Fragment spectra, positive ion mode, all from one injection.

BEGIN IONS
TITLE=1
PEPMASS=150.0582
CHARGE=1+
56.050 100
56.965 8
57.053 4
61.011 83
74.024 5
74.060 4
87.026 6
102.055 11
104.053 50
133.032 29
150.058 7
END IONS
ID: Level 2: Methionine | C5H11NO2S | [M+H]+ | CSCCC(N)C(=O)O. (Organic acids and derivatives / Carboxylic acids and derivatives). RT = 1.5 min.
Assigned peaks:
  56.050 C3H6N+
  61.011 C2H5S+
  74.024 C2H4NO2+
  74.060 C3H8NO+
  87.026 C4H7S+
  102.055 C4H8NO2+
  104.053 C4H10NS+
  133.032 C5H9O2S+
  150.058 C5H12NO2S+ precursor

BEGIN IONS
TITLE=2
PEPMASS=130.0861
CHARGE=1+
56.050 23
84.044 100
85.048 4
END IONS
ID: Likely formula C6H11NO2 ([M+H]+, ion C6H12NO2+). Confidence 0.91. RT = 1.5 min.
Assigned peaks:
  56.050 C3H6N+
  84.044 C4H6NO+

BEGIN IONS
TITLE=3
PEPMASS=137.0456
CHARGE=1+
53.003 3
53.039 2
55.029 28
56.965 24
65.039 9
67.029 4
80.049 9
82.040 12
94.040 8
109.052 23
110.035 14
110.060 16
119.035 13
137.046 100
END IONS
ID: Likely formula C5H4N4O ([M+H]+, ion C5H5N4O+). Class: Imidazopyrimidines. Confidence 0.99. RT = 1.5 min.
Ranked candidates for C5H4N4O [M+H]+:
  Hypoxanthine, Oc1ncnc2nc[nH]c12, p=0.28
  Allopurinol, Oc1ncnc2n[nH]cc12, p=0.18
  8H-purin-2-ol, Oc1ncc2c(n1)=NCN=2, p=0.14
  3,4-dihydroimidazo[4,5-b]pyrazin-5-one, O=c1cnc2nc[nH]c2[nH]1, p=0.06
  1H-imidazo[4,5-d][1,2,6]oxadiazepine, C1=NOC=Nc2nc[nH]c21, p=0.04
  not listed, p=0.30
Assigned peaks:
  53.003 C3HO+
  55.029 C2H3N2+
  67.029 C3H3N2+
  82.040 C3H4N3+
  94.040 C4H4N3+
  110.035 C4H4N3O+
  119.035 C5H3N4+
  137.046 C5H5N4O+ precursor

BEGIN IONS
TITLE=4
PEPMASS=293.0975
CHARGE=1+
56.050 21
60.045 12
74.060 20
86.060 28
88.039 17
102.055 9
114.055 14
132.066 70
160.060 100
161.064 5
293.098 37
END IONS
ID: Level 2: EDTA | C10H16N2O8 | [M+H]+ | O=C(O)CN(CCN(CC(=O)O)CC(=O)O)CC(=O)O. Belongs to Organic acids and derivatives / Carboxylic acids and derivatives. RT = 1.6 min.
Assigned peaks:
  56.050 C3H6N+
  60.045 C2H6NO+
  74.060 C3H8NO+
  86.060 C4H8NO+
  88.039 C3H6NO2+
  102.055 C4H8NO2+
  114.055 C5H8NO2+
  132.066 C5H10NO3+
  160.060 C6H10NO4+
  293.098 C10H17N2O8+ precursor

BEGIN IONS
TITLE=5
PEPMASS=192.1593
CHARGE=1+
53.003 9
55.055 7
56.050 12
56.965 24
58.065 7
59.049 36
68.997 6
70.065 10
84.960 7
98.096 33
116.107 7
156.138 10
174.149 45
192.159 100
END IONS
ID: Level 3: C9H21NO3 | [M+H]+ | Triisopropanolamine or isomer | CC(O)CN(CC(C)O)CC(C)O. RT = 1.6 min.
Assigned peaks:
  55.055 C4H7+
  56.050 C3H6N+
  58.065 C3H8N+
  59.049 C3H7O+
  70.065 C4H8N+
  98.096 C6H12N+
  116.107 C6H14NO+
  156.138 C9H18NO+
  174.149 C9H20NO2+
  192.159 C9H22NO3+ precursor

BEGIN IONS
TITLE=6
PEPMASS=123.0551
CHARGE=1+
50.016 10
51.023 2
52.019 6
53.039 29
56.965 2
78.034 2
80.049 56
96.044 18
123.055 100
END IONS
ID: Nicotinamide, C6H6N2O, [M+H]+, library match (level 2). SMILES c1ncccc1C(N)=O. Compound class: Pyridines and derivatives. RT = 1.7 min.
Assigned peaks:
  50.016 C4H2+•
  51.023 C4H3+
  52.019 C3H2N+
  53.039 C4H5+
  78.034 C5H4N+
  80.049 C5H6N+
  96.044 C5H6NO+
  123.055 C6H7N2O+ precursor

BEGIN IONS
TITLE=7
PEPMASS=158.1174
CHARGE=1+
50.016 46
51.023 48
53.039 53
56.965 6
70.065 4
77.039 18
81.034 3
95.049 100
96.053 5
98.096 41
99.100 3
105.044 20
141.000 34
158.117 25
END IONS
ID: Ion formula C8H16NO2+; adduct and structure open. Confidence 0.99. RT = 1.7 min.
Assigned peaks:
  50.016 C4H2+•
  51.023 C4H3+
  53.039 C4H5+
  70.065 C4H8N+
  77.039 C6H5+
  95.049 C6H7O+
  98.096 C6H12N+
  158.117 C8H16NO2+ precursor

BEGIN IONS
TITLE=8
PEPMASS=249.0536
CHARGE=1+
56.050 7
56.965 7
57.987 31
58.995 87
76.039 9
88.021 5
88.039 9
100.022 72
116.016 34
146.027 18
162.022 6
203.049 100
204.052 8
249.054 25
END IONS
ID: Ion formula C8H13N2O5S+; adduct and structure open. Class: Carboxylic acids and derivatives. Confidence 1.00. RT = 1.7 min.
Assigned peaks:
  56.050 C3H6N+
  58.995 C2H3S+
  76.039 C2H6NO2+
  88.021 C3H6NS+
  88.039 C3H6NO2+
  100.022 C4H6NS+
  116.016 C4H6NOS+
  146.027 C5H8NO2S+
  162.022 C5H8NO3S+
  203.049 C7H11N2O3S+
  249.054 C8H13N2O5S+ precursor

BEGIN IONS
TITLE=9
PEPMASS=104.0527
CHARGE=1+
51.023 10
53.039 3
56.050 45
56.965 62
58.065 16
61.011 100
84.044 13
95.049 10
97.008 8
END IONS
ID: Likely formula C4H9NS ([M+H]+, ion C4H10NS+). Confidence 0.92. RT = 1.7 min.
Ranked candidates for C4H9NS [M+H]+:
  CSCCC=N (in silico), p=0.15
  1-(methylsulfanylmethyl)aziridine, CSCN1CC1, p=0.08
  N-(methylsulfanylmethyl)ethenamine, C=CNCSC, p=0.07
  not listed, p=0.70
Assigned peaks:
  51.023 C4H3+
  56.050 C3H6N+
  58.065 C3H8N+
  61.011 C2H5S+

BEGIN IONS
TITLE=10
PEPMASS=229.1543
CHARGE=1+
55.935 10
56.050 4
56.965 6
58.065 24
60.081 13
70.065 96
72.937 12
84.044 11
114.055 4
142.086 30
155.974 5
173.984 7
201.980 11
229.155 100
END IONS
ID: Ion formula C11H21N2O3+; adduct and structure open. Class: Carboxylic acids and derivatives. Confidence 1.00. RT = 1.7 min.
Ranked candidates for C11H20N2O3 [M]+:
  Tmap, CC(C(=O)N1CCCC1C(=O)[O-])[N+](C)(C)C, p=0.30
  not listed, p=0.70
Assigned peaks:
  56.050 C3H6N+
  58.065 C3H8N+
  60.081 C3H10N+
  70.065 C4H8N+
  84.044 C4H6NO+
  114.055 C5H8NO2+
  142.086 C7H12NO2+
  229.155 C11H21N2O3+ precursor

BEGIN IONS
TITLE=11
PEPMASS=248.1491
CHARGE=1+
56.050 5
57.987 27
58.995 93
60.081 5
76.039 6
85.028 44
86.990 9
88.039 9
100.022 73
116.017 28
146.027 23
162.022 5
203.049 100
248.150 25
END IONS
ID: [M+H]+ of CAR 4:0;O, C11H21NO5 (rule-based lipid annotation). Only the carbons, unsaturation and extra oxygens of the chain are known. RT = 1.7 min.
Assigned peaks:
  56.050 C3H6N+
  60.081 C3H10N+
  76.039 C2H6NO2+
  85.028 C4H5O2+
  88.039 C3H6NO2+
  248.150 C11H22NO5+ precursor

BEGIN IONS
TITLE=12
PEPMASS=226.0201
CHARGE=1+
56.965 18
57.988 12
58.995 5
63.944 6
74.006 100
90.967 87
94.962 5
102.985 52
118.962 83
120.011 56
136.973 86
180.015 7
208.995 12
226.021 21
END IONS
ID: Likely formula C6H11NO4S2 ([M+H]+, ion C6H12NO4S2+). Class: Carboxylic acids and derivatives. Confidence 1.00. RT = 1.8 min.
Ranked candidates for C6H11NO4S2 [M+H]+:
  2-amino-3-(2-carboxyethyldisulfanyl)propanoic acid, NC(CSSCCC(=O)O)C(=O)O (in silico), p=0.21
  2-amino-3-(1-carboxyethyldisulfanyl)propanoic acid, CC(SSCC(N)C(=O)O)C(=O)O, p=0.04
  not listed, p=0.75
Assigned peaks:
  58.995 C2H3S+
  74.006 C2H4NS+
  90.967 C2H3S2+
  94.962 CH3OS2+
  102.985 C3H3O2S+
  118.962 C3H3OS2+
  120.011 C3H6NO2S+
  136.973 C3H5O2S2+
  180.015 C5H10NO2S2+
  226.021 C6H12NO4S2+ precursor

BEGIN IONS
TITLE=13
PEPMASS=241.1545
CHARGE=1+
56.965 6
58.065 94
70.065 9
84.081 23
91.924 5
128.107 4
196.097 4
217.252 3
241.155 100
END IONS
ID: Ion formula C12H21N2O3+; adduct and structure open. Class: Carboxylic acids and derivatives. Confidence 1.00. RT = 1.8 min.
Ranked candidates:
  N,N-dimethyl-prolyl-proline, C[N+]1(C)CCCC1C(=O)N1CCCC1C(=O)O as [M]+, p=0.30
  CN(C)CCC=CC(=O)N1CCCC1C(=O)O as [M+H]+ (in silico), p=0.03
  not listed, p=0.67
Assigned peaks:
  58.065 C3H8N+
  70.065 C4H8N+
  84.081 C5H10N+
  128.107 C7H14NO+
  196.097 C10H14NO3+
  241.155 C12H21N2O3+ precursor

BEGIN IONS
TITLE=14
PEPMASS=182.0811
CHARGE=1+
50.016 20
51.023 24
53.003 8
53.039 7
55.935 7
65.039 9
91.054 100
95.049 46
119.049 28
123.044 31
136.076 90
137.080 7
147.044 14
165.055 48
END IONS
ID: [M+H]+, C9H11NO3, NC(Cc1ccc(O)cc1)C(=O)O, Tyrosine [level 2] A positional isomer or stereoisomer could give the same spectrum. Compound class: Organic acids and derivatives / Carboxylic acids and derivatives. RT = 1.9 min.
Assigned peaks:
  65.039 C5H5+
  91.054 C7H7+ benzyl/tropylium
  95.049 C6H7O+
  119.049 C8H7O+
  123.044 C7H7O2+
  136.076 C8H10NO+ tyrosine immonium
  147.044 C9H7O2+
  165.055 C9H9O3+

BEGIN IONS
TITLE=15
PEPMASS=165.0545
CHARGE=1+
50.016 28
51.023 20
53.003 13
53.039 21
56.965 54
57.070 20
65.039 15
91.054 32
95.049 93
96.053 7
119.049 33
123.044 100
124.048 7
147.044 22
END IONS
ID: Ion formula C9H9O3+; adduct and structure open. Confidence 1.00. RT = 1.9 min.
Assigned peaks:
  50.016 C4H2+•
  51.023 C4H3+
  53.003 C3HO+
  53.039 C4H5+
  65.039 C5H5+
  91.054 C7H7+
  95.049 C6H7O+
  119.049 C8H7O+
  123.044 C7H7O2+
  147.044 C9H7O2+

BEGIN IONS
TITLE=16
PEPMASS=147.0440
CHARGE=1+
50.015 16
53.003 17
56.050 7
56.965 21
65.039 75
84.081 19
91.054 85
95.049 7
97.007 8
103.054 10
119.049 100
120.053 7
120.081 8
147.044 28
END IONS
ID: Formula only (level 4): ion C9H7O2+; adduct uncertain. May be an in-source fragment of scan 15. RT = 1.9 min.
Assigned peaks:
  50.015 C4H2+•
  53.003 C3HO+
  65.039 C5H5+
  91.054 C7H7+
  103.054 C8H7+
  119.049 C8H7O+
  147.044 C9H7O2+ precursor

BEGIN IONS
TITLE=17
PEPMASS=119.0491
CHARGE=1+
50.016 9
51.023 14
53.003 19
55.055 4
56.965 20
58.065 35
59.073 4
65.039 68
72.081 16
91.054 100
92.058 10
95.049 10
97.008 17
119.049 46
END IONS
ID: Ion formula C8H7O+; adduct and structure open. Possibly formed in the source. Confidence 1.00. RT = 1.9 min.
Assigned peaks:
  51.023 C4H3+
  53.003 C3HO+
  65.039 C5H5+
  91.054 C7H7+
  119.049 C8H7O+ precursor

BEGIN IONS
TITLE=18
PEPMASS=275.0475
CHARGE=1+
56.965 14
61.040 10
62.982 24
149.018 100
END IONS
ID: No confident match or formula. RT = 2.0 min

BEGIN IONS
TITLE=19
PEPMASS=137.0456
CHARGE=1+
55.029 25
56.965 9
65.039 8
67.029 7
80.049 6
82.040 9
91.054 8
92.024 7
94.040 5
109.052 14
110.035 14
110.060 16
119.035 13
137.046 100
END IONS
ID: Likely formula C5H4N4O ([M+H]+, ion C5H5N4O+). Class: Imidazopyrimidines. Confidence 0.99. RT = 2.0 min.
Ranked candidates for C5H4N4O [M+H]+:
  Hypoxanthine, Oc1ncnc2nc[nH]c12, p=0.28
  Allopurinol, Oc1ncnc2n[nH]cc12, p=0.18
  8H-purin-2-ol, Oc1ncc2c(n1)=NCN=2, p=0.14
  3,4-dihydroimidazo[4,5-b]pyrazin-5-one, O=c1cnc2nc[nH]c2[nH]1, p=0.06
  1H-imidazo[4,5-d][1,2,6]oxadiazepine, C1=NOC=Nc2nc[nH]c21, p=0.04
  not listed, p=0.30
Assigned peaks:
  55.029 C2H3N2+
  67.029 C3H3N2+
  82.040 C3H4N3+
  92.024 C4H2N3+
  94.040 C4H4N3+
  110.035 C4H4N3O+
  119.035 C5H3N4+
  137.046 C5H5N4O+ precursor

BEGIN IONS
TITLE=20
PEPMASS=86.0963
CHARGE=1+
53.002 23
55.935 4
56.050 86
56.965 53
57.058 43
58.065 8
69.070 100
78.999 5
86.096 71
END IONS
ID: Ion formula C5H12N+; adduct and structure open. Confidence 1.00. RT = 2.0 min.
Assigned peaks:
  56.050 C3H6N+
  58.065 C3H8N+
  69.070 C5H9+
  86.096 C5H12N+ precursor

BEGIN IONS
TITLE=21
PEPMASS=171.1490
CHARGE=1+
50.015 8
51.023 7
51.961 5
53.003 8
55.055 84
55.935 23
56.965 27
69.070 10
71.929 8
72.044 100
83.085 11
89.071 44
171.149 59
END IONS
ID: Likely formula C9H18N2O ([M+H]+, ion C9H19N2O+). Confidence 0.93. RT = 2.0 min.
Ranked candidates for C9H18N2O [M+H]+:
  3-Cyclohexyl-1,1-dimethylurea, CN(C)C(=O)NC1CCCCC1, p=0.30
  N,N,4,4,6-pentamethyl-5,6-dihydro-1,3-oxazin-2-amine, CC1CC(C)(C)N=C(N(C)C)O1, p=0.03
  not listed, p=0.67
Assigned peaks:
  51.023 C4H3+
  53.003 C3HO+
  55.055 C4H7+
  69.070 C5H9+
  72.044 C3H6NO+
  83.085 C6H11+
  89.071 C3H9N2O+
  171.149 C9H19N2O+ precursor

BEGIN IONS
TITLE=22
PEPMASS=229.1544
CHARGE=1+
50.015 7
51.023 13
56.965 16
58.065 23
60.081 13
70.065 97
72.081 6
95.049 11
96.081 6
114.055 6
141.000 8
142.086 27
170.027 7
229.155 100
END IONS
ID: Ion formula C11H21N2O3+; adduct and structure open. Class: Carboxylic acids and derivatives. Confidence 1.00. RT = 2.1 min.
Ranked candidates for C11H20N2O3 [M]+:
  Tmap, CC(C(=O)N1CCCC1C(=O)[O-])[N+](C)(C)C, p=0.30
  not listed, p=0.70
Assigned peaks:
  51.023 C4H3+
  58.065 C3H8N+
  60.081 C3H10N+
  70.065 C4H8N+
  72.081 C4H10N+
  95.049 C6H7O+
  96.081 C6H10N+
  114.055 C5H8NO2+
  142.086 C7H12NO2+
  229.155 C11H21N2O3+ precursor

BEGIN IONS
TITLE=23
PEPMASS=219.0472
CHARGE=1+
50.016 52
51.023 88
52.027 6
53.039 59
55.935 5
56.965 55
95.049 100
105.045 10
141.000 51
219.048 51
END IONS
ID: Diphenylsulfone, O=S(=O)(c1ccccc1)c1ccccc1; C12H10O2S, [M+H]+. No standard was run. Class: Benzene and substituted derivatives. Confidence 0.93. RT = 2.2 min.
Ranked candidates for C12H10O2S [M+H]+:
  Diphenylsulfone, O=S(=O)(c1ccccc1)c1ccccc1, p=0.93
  not listed, p=0.07
Assigned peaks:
  50.016 C4H2+•
  51.023 C4H3+
  53.039 C4H5+
  95.049 C6H7O+
  141.000 C6H5O2S+
  219.048 C12H11O2S+ precursor

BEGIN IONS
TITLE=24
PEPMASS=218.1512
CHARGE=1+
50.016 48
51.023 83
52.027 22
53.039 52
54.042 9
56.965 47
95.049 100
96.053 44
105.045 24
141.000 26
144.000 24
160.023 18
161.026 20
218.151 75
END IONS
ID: Ion formula C12H21NNaO+; adduct and structure open. Another ion of the same compound would help confirm this. Confidence 0.97. RT = 2.2 min.
Assigned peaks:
  50.016 C4H2+•
  51.023 C4H3+
  53.039 C4H5+
  95.049 C6H7O+
  218.151 C12H21NNaO+ precursor

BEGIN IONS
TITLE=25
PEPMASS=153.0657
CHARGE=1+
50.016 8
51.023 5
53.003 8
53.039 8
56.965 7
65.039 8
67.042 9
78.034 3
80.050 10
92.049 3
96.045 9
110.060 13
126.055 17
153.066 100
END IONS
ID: N1-Methyl-2-pyridone-5-carboxamide, Cn1cc(C(N)=O)ccc1=O; C7H8N2O2, [M+H]+. No standard was run. Class: Pyridines and derivatives. Confidence 0.92. RT = 2.2 min.
Ranked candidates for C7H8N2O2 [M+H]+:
  N1-Methyl-2-pyridone-5-carboxamide, Cn1cc(C(N)=O)ccc1=O, p=0.92
  not listed, p=0.08
Assigned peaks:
  50.016 C4H2+•
  51.023 C4H3+
  53.003 C3HO+
  53.039 C4H5+
  65.039 C5H5+
  78.034 C5H4N+
  80.050 C5H6N+
  92.049 C6H6N+
  96.045 C5H6NO+
  110.060 C6H8NO+
  126.055 C6H8NO2+
  153.066 C7H9N2O2+ precursor

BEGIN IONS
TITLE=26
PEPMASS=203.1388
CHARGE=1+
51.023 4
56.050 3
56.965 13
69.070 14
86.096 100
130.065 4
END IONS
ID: Likely formula C9H18N2O3 ([M+H]+, ion C9H19N2O3+). Class: Carboxylic acids and derivatives. Confidence 0.97. RT = 2.2 min.
Ranked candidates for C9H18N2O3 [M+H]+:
  Ala-Ile, CCC(C)C(NC(=O)C(C)N)C(=O)O, p=0.24
  Ala-Leu, CC(C)CC(NC(=O)C(C)N)C(=O)O, p=0.04
  not listed, p=0.72
Assigned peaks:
  69.070 C5H9+
  86.096 C5H12N+

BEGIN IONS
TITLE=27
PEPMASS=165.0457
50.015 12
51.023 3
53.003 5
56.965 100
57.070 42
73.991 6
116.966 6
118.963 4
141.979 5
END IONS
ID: Unassigned. RT = 2.4 min

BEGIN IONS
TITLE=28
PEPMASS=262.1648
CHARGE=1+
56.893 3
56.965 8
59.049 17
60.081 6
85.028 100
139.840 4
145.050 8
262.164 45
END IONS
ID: acylcarnitine; CAR 5:0;O; C12H23NO5; [M+H]+. Only the carbons, unsaturation and extra oxygens of the chain are known. RT = 2.5 min.
Assigned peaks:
  59.049 C3H7O+
  60.081 C3H10N+
  85.028 C4H5O2+
  145.050 C6H9O4+
  262.164 C12H24NO5+ precursor

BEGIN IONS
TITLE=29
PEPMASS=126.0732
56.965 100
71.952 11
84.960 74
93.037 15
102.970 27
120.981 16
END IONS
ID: No annotation. RT = 2.5 min

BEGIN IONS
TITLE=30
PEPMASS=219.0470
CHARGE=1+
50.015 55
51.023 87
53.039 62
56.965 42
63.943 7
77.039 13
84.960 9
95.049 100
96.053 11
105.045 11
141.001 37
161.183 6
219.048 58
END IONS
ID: Diphenylsulfone, O=S(=O)(c1ccccc1)c1ccccc1; C12H10O2S, [M+H]+. No standard was run. Class: Benzene and substituted derivatives. Confidence 0.93. RT = 2.6 min.
Ranked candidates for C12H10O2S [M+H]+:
  Diphenylsulfone, O=S(=O)(c1ccccc1)c1ccccc1, p=0.93
  not listed, p=0.07
Assigned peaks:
  50.015 C4H2+•
  51.023 C4H3+
  53.039 C4H5+
  77.039 C6H5+ phenyl
  95.049 C6H7O+
  141.001 C6H5O2S+
  219.048 C12H11O2S+ precursor

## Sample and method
Source: Homo sapiens
MS platform: Q Exactive
Study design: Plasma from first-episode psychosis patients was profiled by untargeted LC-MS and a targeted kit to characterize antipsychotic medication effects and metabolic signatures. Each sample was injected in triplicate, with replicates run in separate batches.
Material: plasma
Clinical group: first episode psychosis
Project: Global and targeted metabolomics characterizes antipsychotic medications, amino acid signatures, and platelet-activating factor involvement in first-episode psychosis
